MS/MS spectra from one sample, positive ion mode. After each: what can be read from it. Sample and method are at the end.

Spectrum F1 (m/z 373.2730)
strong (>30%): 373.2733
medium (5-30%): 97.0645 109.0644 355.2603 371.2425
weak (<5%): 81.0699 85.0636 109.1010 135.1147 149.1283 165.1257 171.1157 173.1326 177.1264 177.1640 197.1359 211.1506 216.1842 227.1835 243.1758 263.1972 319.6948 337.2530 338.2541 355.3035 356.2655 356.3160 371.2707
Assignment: Ion formula C24H37O3+; adduct and structure open. Likely class: Steroids and steroid derivatives. (p = 0.97). Retention time: 356 s.
Assigned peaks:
  81.0699 C6H9+
  85.0636 C5H9O+
  97.0645 C6H9O+
  109.0644 C7H9O+
  109.1010 C8H13+
  171.1157 C13H15+
  173.1326 C13H17+
  177.1264 C12H17O+
  177.1640 C13H21+
  337.2530 C24H33O+
  355.2603 C24H35O2+
Candidates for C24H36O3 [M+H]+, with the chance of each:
  CC(=O)OCC(C)C1CCC2C3CCC4=CC(=O)CCC4(C)C3CCC12C 0.10
  CCC(OC(C)=O)C1CCC2C3CCC4=CC(=O)CCC4(C)C3CCC12C 0.05
  Testosterone valerate, CCCCC(=O)OC1CCC2C3CCC4=CC(=O)CCC4(C)C3CCC12C 0.05
  CC(C)OCC(=O)C1CCC2C3CCC4=CC(=O)CCC4(C)C3CCC12C 0.04
  Testosterone isovalerate, CC(C)CC(=O)OC1CCC2C3CCC4=CC(=O)CCC4(C)C3CCC12C 0.04
  none of these 0.72

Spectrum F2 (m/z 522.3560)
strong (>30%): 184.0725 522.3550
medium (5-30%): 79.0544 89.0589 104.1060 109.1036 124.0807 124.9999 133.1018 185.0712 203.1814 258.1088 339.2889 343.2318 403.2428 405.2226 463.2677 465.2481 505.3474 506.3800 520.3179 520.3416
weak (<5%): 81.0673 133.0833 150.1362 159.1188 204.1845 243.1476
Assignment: Lipid: LPC 18:1 (C26H52NO7P, [M+H]+). Double-bond position and branching are not determined. Retention time: 359 s.
Assigned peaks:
  79.0544 C6H7+
  104.1060 C5H14NO+
  124.9999 C2H6O4P+
  184.0725 C5H15NO4P+
  258.1088 C8H21NO6P+
  339.2889 C21H39O3+
  522.3550 C26H53NO7P+ (precursor)

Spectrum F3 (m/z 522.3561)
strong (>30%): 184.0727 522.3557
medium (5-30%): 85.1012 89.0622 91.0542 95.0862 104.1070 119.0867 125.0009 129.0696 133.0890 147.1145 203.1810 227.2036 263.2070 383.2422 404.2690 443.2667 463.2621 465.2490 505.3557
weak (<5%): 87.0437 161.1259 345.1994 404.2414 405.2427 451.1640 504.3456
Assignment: Fragments are those of a lysophosphatidylcholine. Mass fits LPC 18:1, C26H52NO7P, as [M+H]+. Retention time: 358 s.
Assigned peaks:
  85.1012 C6H13+
  87.0437 C4H7O2+
  91.0542 C7H7+
  95.0862 C7H11+
  104.1070 C5H14NO+
  129.0696 C10H9+
  184.0727 C5H15NO4P+
  504.3456 C26H51NO6P+
  522.3557 C26H53NO7P+ (precursor)

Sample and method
Organism or sample type: Homo sapiens
Instrument: maXis
Study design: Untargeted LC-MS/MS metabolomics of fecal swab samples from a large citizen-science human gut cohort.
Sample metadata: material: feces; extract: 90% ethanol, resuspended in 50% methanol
Data set: AmericanGut3K dataset
Tags: Fecal
